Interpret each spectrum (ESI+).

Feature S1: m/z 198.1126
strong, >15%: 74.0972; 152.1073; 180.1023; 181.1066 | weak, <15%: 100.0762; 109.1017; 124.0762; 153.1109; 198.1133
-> Likely formula C10H15NO3 ([M+H]+, ion C10H16NO3+). Confidence 0.91. Eluted at 7.8 min.
Peak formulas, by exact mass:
74.0972 C4H12N+ (loss of C6H4O3)
100.0762 C5H10NO+ (loss of C5H6O2)
109.1017 C8H13+ (loss of C2H3NO3)
124.0762 C7H10NO+ (loss of C3H6O2)
152.1073 C9H14NO+ (loss of CH2O2)
180.1023 C10H14NO2+ (loss of H2O)
198.1133 C10H16NO3+ precursor

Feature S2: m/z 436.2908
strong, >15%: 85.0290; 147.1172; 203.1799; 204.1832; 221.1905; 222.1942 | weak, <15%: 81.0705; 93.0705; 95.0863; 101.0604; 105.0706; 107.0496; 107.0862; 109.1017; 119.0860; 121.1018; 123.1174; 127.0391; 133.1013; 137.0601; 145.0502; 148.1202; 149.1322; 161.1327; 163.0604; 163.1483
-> Likely formula C21H38O8 ([M+NH4]+, ion C21H42NO8+). Class: Prenol lipids. Confidence 0.94. Eluted at 7.8 min.
Peak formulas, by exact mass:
81.0705 C6H9+
85.0290 C4H5O2+
93.0705 C7H9+
95.0863 C7H11+
101.0604 C5H9O2+
105.0706 C8H9+
107.0496 C7H7O+
107.0862 C8H11+
109.1017 C8H13+
119.0860 C9H11+
121.1018 C9H13+
123.1174 C9H15+
127.0391 C6H7O3+
133.1013 C10H13+
137.0601 C8H9O2+
145.0502 C6H9O4+
147.1172 C11H15+
149.1322 C11H17+
161.1327 C12H17+
163.0604 C6H11O5+
163.1483 C12H19+
203.1799 C15H23+
221.1905 C15H25O+

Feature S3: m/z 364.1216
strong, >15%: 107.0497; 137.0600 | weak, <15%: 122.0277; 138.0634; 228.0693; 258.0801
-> Likely formula C18H21NO5S ([M+H]+, ion C18H22NO5S+). Confidence 0.97. Eluted at 7.8 min.
Peak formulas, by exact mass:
107.0497 C7H7O+
122.0277 C3H8NO2S+
137.0600 C8H9O2+
228.0693 C10H14NO3S+ (loss of C8H8O2)
258.0801 C11H16NO4S+ (loss of C7H6O)

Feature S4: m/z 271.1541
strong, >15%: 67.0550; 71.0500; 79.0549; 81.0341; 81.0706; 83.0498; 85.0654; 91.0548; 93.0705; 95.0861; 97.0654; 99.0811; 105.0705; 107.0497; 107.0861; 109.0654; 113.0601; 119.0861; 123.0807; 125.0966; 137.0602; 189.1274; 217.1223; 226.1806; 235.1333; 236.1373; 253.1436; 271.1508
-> Not annotated. Eluted at 7.8 min.

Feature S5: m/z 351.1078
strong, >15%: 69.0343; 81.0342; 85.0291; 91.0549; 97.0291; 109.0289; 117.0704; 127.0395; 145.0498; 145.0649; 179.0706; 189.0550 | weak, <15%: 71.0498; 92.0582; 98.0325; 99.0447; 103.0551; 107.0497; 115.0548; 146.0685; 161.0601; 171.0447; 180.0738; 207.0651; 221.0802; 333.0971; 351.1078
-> Composition C17H19O8+; not identified further. Confidence 0.99. Eluted at 7.8 min.
Peak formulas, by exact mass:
69.0343 C4H5O+
71.0498 C4H7O+
81.0342 C5H5O+
85.0291 C4H5O2+
91.0549 C7H7+
97.0291 C5H5O2+
99.0447 C5H7O2+
103.0551 C8H7+
107.0497 C7H7O+
109.0289 C6H5O2+
115.0548 C9H7+
117.0704 C9H9+
127.0395 C6H7O3+
145.0498 C6H9O4+
145.0649 C10H9O+
161.0601 C10H9O2+ (loss of C7H10O6)
171.0447 C11H7O2+ (loss of C6H12O6)
179.0706 C10H11O3+ (loss of C7H8O5)
189.0550 C11H9O3+ (loss of C6H10O5)
207.0651 C11H11O4+ (loss of C6H8O4)
351.1078 C17H19O8+ precursor

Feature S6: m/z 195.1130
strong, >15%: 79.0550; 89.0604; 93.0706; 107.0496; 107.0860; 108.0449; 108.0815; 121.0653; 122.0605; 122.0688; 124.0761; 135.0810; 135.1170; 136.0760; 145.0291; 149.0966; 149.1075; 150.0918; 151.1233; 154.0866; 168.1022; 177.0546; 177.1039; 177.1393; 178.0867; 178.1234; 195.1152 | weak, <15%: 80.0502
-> Composition C10H15N2O2+; not identified further. Confidence 0.99. Eluted at 7.8 min.
Peak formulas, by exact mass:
79.0550 C6H7+ (loss of C4H8N2O2)
80.0502 C5H6N+ (loss of C5H9NO2)
93.0706 C7H9+ (loss of C3H6N2O2)
107.0496 C7H7O+ (loss of C3H8N2O)
107.0860 C8H11+ (loss of C2H4N2O2)
108.0449 C6H6NO+ (loss of C4H9NO)
108.0815 C7H10N+ (loss of C3H5NO2)
121.0653 C8H9O+ (loss of C2H6N2O)
122.0605 C7H8NO+ (loss of C3H7NO)
124.0761 C7H10NO+ (loss of C3H5NO)
135.0810 C9H11O+ (loss of CH4N2O)
136.0760 C8H10NO+ (loss of C2H5NO)
149.1075 C9H13N2+ (loss of CH2O2)
150.0918 C9H12NO+ (loss of CH3NO)
151.1233 C9H15N2+ (loss of CO2)
154.0866 C8H12NO2+ (loss of C2H3N)
168.1022 C9H14NO2+ (loss of HCN)
177.1039 C10H13N2O+ (loss of H2O)
178.0867 C10H12NO2+ (loss of NH3)
195.1152 C10H15N2O2+ precursor

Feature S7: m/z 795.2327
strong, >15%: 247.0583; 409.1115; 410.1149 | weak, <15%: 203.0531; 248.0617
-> Composition C34H44NaO20+; not identified further. Confidence 0.97. Eluted at 7.8 min.
Peak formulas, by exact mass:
203.0531 C6H12NaO6+
247.0583 C11H12NaO5+
409.1115 C17H22NaO10+

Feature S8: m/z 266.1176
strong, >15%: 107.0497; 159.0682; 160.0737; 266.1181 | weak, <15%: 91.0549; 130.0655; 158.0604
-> Likely formula C17H15NO2 ([M+H]+, ion C17H16NO2+). Confidence 0.91. Eluted at 7.9 min.
Peak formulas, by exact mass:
91.0549 C7H7+ (loss of C10H9NO2)
107.0497 C7H7O+ (loss of C10H9NO)
130.0655 C9H8N+ (loss of C8H8O2)
158.0604 C10H8NO+ (loss of C7H8O)
159.0682 C10H9NO+•
266.1181 C17H16NO2+ precursor

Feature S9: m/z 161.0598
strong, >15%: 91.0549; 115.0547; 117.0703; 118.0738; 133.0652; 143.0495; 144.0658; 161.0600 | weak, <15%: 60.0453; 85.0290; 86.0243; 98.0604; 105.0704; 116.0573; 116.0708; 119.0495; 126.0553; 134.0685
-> Composition C10H9O2+; not identified further. Possibly formed in the source. Confidence 1.00. Eluted at 7.9 min.
Peak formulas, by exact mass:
85.0290 C4H5O2+ (loss of C6H4)
91.0549 C7H7+ (loss of C3H2O2)
105.0704 C8H9+ (loss of C2O2)
115.0547 C9H7+ (loss of CH2O2)
117.0703 C9H9+ (loss of CO2)
119.0495 C8H7O+ (loss of C2H2O)
133.0652 C9H9O+ (loss of CO)
143.0495 C10H7O+ (loss of H2O)
161.0600 C10H9O2+ precursor

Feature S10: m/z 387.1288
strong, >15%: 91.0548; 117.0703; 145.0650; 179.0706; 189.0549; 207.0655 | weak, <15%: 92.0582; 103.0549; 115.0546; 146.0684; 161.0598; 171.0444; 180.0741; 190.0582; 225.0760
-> Likely formula C17H22O10 ([M+H]+, ion C17H23O10+). Confidence 0.99. Eluted at 7.9 min.
Peak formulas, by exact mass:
91.0548 C7H7+
103.0549 C8H7+
115.0546 C9H7+
117.0703 C9H9+
145.0650 C10H9O+
161.0598 C10H9O2+
171.0444 C11H7O2+
179.0706 C10H11O3+
189.0549 C11H9O3+ (loss of C6H14O7)
207.0655 C11H11O4+ (loss of C6H12O6)
225.0760 C11H13O5+ (loss of C6H10O5)

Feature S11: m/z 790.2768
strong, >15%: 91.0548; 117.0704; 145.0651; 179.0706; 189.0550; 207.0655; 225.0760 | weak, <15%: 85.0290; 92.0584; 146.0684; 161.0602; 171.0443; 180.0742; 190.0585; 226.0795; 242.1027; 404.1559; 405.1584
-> Likely formula C17H22O10 ([2M+NH4]+, ion C34H48NO20+). This ion alone may not settle the call. Confidence 0.90. Eluted at 7.9 min.
Peak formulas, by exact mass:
85.0290 C4H5O2+
91.0548 C7H7+
117.0704 C9H9+
145.0651 C10H9O+
161.0602 C10H9O2+
171.0443 C11H7O2+
179.0706 C10H11O3+
189.0550 C11H9O3+
207.0655 C11H11O4+
225.0760 C11H13O5+
242.1027 C11H16NO5+
404.1559 C17H26NO10+

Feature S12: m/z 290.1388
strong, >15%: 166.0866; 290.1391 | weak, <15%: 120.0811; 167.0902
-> Likely formula C16H19NO4 ([M+H]+, ion C16H20NO4+). Confidence 0.95. Eluted at 7.9 min.
Peak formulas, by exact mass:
120.0811 C8H10N+ (loss of C8H10O4)
166.0866 C9H12NO2+ (loss of C7H8O2)
290.1391 C16H20NO4+ precursor

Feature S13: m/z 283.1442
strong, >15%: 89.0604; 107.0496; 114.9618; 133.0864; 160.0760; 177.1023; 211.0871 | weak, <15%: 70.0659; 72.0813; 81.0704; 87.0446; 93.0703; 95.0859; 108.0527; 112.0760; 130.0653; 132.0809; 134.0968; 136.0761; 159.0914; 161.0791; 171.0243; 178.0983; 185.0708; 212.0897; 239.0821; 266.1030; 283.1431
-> Likely formula C17H18N2O2 ([M+H]+, ion C17H19N2O2+). Confidence 0.95. Eluted at 7.9 min.
Peak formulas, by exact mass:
70.0659 C4H8N+
72.0813 C4H10N+
81.0704 C6H9+
87.0446 C4H7O2+ (loss of C13H12N2)
93.0703 C7H9+ (loss of C10H10N2O2)
95.0859 C7H11+ (loss of C10H8N2O2)
107.0496 C7H7O+ (loss of C10H12N2O)
112.0760 C6H10NO+ (loss of C11H9NO)
130.0653 C9H8N+ (loss of C8H11NO2)
132.0809 C9H10N+ (loss of C8H9NO2)
134.0968 C9H12N+ (loss of C8H7NO2)
136.0761 C8H10NO+ (loss of C9H9NO)
159.0914 C10H11N2+ (loss of C7H8O2)
160.0760 C10H10NO+ (loss of C7H9NO)
177.1023 C10H13N2O+ (loss of C7H6O)
185.0708 C11H9N2O+ (loss of C6H10O)
211.0871 C13H11N2O+ (loss of C4H8O)
239.0821 C14H11N2O2+ (loss of C3H8)
283.1431 C17H19N2O2+ precursor
Candidates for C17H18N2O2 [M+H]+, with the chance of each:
Oc1ccc(CNCCc2c[nH]c3ccc(O)cc23)cc1 (in silico) 14%
something else 86%

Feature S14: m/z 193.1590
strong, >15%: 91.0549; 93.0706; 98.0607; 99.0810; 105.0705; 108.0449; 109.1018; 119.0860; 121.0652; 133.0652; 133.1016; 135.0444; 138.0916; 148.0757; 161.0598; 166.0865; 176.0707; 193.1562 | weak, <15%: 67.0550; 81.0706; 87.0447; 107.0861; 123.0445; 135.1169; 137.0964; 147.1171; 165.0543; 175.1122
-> Composition C13H21O+; not identified further. Confidence 0.97. Eluted at 7.9 min.
Peak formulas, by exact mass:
67.0550 C5H7+ (loss of C8H14O)
81.0706 C6H9+ (loss of C7H12O)
91.0549 C7H7+ (loss of C6H14O)
93.0706 C7H9+ (loss of C6H12O)
99.0810 C6H11O+ (loss of C7H10)
105.0705 C8H9+ (loss of C5H12O)
107.0861 C8H11+ (loss of C5H10O)
109.1018 C8H13+ (loss of C5H8O)
119.0860 C9H11+ (loss of C4H10O)
121.0652 C8H9O+ (loss of C5H12)
133.1016 C10H13+ (loss of C3H8O)
135.1169 C10H15+ (loss of C3H6O)
137.0964 C9H13O+ (loss of C4H8)
147.1171 C11H15+ (loss of C2H6O)
Candidates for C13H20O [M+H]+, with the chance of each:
Myrac aldehyde, CC(C)=CCCC1=CCC(C=O)CC1 5%
C=C1C2CCC(C)(C)C1C(C=CC)O2 5%
3-methyl-6-propan-2-yl-2-prop-1-en-2-ylcyclohex-2-en-1-one, C=C(C)C1=C(C)CCC(C(C)C)C1=O 3%
something else 87%

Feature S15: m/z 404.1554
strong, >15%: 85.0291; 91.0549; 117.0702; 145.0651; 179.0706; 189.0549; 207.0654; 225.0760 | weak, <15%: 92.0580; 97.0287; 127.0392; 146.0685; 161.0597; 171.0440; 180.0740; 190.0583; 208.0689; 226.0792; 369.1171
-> Likely formula C17H22O10 ([M+NH4]+, ion C17H26NO10+). Confidence 0.97. Eluted at 7.9 min.
Peak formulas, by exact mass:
85.0291 C4H5O2+
91.0549 C7H7+
97.0287 C5H5O2+
117.0702 C9H9+
127.0392 C6H7O3+
145.0651 C10H9O+
161.0597 C10H9O2+
171.0440 C11H7O2+
179.0706 C10H11O3+
189.0549 C11H9O3+
207.0654 C11H11O4+ (loss of C6H15NO6)
225.0760 C11H13O5+ (loss of C6H13NO5)

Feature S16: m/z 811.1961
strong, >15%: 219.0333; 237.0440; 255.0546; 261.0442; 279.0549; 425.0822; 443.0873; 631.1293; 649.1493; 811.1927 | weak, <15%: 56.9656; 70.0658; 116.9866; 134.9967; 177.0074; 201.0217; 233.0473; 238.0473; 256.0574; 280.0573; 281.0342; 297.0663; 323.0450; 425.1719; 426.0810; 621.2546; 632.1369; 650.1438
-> No confident match or formula. Eluted at 7.9 min.

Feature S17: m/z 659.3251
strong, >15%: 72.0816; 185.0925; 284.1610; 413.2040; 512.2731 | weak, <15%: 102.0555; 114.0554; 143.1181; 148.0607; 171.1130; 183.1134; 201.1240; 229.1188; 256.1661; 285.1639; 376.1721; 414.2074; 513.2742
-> Likely formula C28H46N6O12 ([M+H]+, ion C28H47N6O12+). Class: Carboxylic acids and derivatives. Confidence 0.99. Eluted at 7.9 min.
Peak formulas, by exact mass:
72.0816 C4H10N+
102.0555 C4H8NO2+
114.0554 C5H8NO2+
143.1181 C7H15N2O+
148.0607 C5H10NO4+
171.1130 C8H15N2O2+
183.1134 C9H15N2O2+
185.0925 C8H13N2O3+
201.1240 C9H17N2O3+
229.1188 C10H17N2O4+
256.1661 C12H22N3O3+
284.1610 C13H22N3O4+
Candidates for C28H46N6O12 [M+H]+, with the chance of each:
CC(=O)NC(C)C(=O)NC(C)C(=O)NC(C(=O)NC(CCC(=O)O)C(=O)NC(C(=O)NC(CCC(=O)O)C(=O)O)C(C)C)C(C)C (in silico) 12%
something else 88%

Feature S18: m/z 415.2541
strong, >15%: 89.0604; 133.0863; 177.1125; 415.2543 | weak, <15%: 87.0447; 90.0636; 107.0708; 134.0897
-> Putatively Nonaethylene glycol (C18H38O10, [M+H]+): OCCOCCOCCOCCOCCOCCOCCOCCOCCO Regioisomers cannot be ruled out by MS2. Belongs to Organic oxygen compounds / Organooxygen compounds. Eluted at 7.9 min.
Peak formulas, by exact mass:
87.0447 C4H7O2+
89.0604 C4H9O2+ from *CCOCCO
107.0708 C4H11O3+ from *OCCOCCO
133.0863 C6H13O3+ from *CCOCCOCCO
177.1125 C8H17O4+ from *CCOCCOCCOCCO
415.2543 C18H39O10+ precursor

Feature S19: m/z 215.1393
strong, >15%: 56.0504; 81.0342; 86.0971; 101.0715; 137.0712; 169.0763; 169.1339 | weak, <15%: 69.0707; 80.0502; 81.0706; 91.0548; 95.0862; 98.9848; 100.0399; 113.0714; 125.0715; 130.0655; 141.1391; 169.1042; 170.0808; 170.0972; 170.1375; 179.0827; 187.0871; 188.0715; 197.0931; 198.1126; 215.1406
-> Likely formula C10H18N2O3 ([M+H]+, ion C10H19N2O3+). Class: Carboxylic acids and derivatives. Confidence 0.95. Eluted at 7.9 min.
Peak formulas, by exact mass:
56.0504 C3H6N+ (loss of C7H13NO3)
69.0707 C5H9+ (loss of C5H10N2O3)
80.0502 C5H6N+ (loss of C5H13NO3)
81.0342 C5H5O+ (loss of C5H14N2O2)
81.0706 C6H9+ (loss of C4H10N2O3)
86.0971 C5H12N+ (loss of C5H7NO3)
91.0548 C7H7+ (loss of C3H12N2O3)
95.0862 C7H11+ (loss of C3H8N2O3)
100.0399 C4H6NO2+ (loss of C6H13NO)
101.0715 C4H9N2O+ (loss of C6H10O2)
113.0714 C5H9N2O+ (loss of C5H10O2)
125.0715 C6H9N2O+ (loss of C4H10O2)
130.0655 C9H8N+ (loss of CH11NO3)
137.0712 C7H9N2O+ (loss of C3H10O2)
141.1391 C8H17N2+ (loss of C2H2O3)
169.1339 C9H17N2O+ (loss of CH2O2)
198.1126 C10H16NO3+ (loss of NH3)
215.1406 C10H19N2O3+ precursor

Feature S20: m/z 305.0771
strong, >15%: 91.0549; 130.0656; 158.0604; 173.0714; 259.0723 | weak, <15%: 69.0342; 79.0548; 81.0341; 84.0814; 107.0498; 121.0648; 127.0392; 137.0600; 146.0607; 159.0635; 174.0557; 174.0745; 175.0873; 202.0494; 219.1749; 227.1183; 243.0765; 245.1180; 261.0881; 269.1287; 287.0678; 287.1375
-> C14H13N2O6+ fits the precursor and fragments; [M+H]+ of C14H12N2O6. Structure not assigned. Eluted at 7.9 min.
Peak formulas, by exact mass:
69.0342 C4H5O+
79.0548 C6H7+
81.0341 C5H5O+
91.0549 C7H7+
107.0498 C7H7O+ (loss of C7H6N2O5)
121.0648 C8H9O+ (loss of C6H4N2O5)
127.0392 C6H7O3+ (loss of C8H6N2O3)
130.0656 C9H8N+ (loss of C5H5NO6)
137.0600 C8H9O2+ (loss of C6H4N2O4)
146.0607 C9H8NO+ (loss of C5H5NO5)
158.0604 C10H8NO+ (loss of C4H5NO5)
173.0714 C10H9N2O+ (loss of C4H4O5)
174.0557 C10H8NO2+ (loss of C4H5NO4)
175.0873 C10H11N2O+ (loss of C4H2O5)
243.0765 C13H11N2O3+ (loss of CH2O3)
259.0723 C13H11N2O4+ (loss of CH2O2)
261.0881 C13H13N2O4+ (loss of CO2)
287.0678 C14H11N2O5+ (loss of H2O)

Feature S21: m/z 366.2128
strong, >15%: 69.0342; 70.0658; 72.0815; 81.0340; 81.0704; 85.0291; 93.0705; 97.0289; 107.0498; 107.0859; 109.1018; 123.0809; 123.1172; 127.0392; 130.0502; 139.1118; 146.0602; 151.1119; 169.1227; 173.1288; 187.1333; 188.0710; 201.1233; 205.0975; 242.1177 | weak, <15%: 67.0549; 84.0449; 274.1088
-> Composition C16H32NO8+; not identified further. Confidence 0.98. Eluted at 7.9 min.
Peak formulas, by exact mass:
67.0549 C5H7+
69.0342 C4H5O+
81.0340 C5H5O+
81.0704 C6H9+
85.0291 C4H5O2+
93.0705 C7H9+
97.0289 C5H5O2+
107.0498 C7H7O+
107.0859 C8H11+
109.1018 C8H13+
123.0809 C8H11O+
123.1172 C9H15+
127.0392 C6H7O3+
139.1118 C9H15O+
151.1119 C10H15O+
169.1227 C10H17O2+ (loss of C6H15NO6)
187.1333 C10H19O3+ (loss of C6H13NO5)
188.0710 C11H10NO2+ (loss of C5H22O6)

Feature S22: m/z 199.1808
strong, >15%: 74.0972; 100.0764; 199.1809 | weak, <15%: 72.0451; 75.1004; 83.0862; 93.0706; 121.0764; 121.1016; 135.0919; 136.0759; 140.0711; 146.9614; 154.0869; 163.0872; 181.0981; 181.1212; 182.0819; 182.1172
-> Likely formula C11H22N2O ([M+H]+, ion C11H23N2O+). Class: Organic carbonic acids and derivatives. Confidence 0.95. Eluted at 7.9 min.
Peak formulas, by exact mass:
72.0451 C3H6NO+ (loss of C8H17N)
74.0972 C4H12N+ (loss of C7H11NO)
83.0862 C6H11+ (loss of C5H12N2O)
93.0706 C7H9+ (loss of C4H14N2O)
100.0764 C5H10NO+ (loss of C6H13N)
121.1016 C9H13+ (loss of C2H10N2O)
199.1809 C11H23N2O+ precursor
Candidates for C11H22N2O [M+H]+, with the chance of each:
3-cyclohexyl-1,1-diethylurea, CCN(CC)C(=O)NC1CCCCC1 16%
3-(cyclopentylmethyl)-1,1-diethylurea, CCN(CC)C(=O)NCC1CCCC1 5%
something else 79%

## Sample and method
Organism or sample type: Cyrtopodium glutiniferum
Acquired on: Q Exactive Plus
Preparation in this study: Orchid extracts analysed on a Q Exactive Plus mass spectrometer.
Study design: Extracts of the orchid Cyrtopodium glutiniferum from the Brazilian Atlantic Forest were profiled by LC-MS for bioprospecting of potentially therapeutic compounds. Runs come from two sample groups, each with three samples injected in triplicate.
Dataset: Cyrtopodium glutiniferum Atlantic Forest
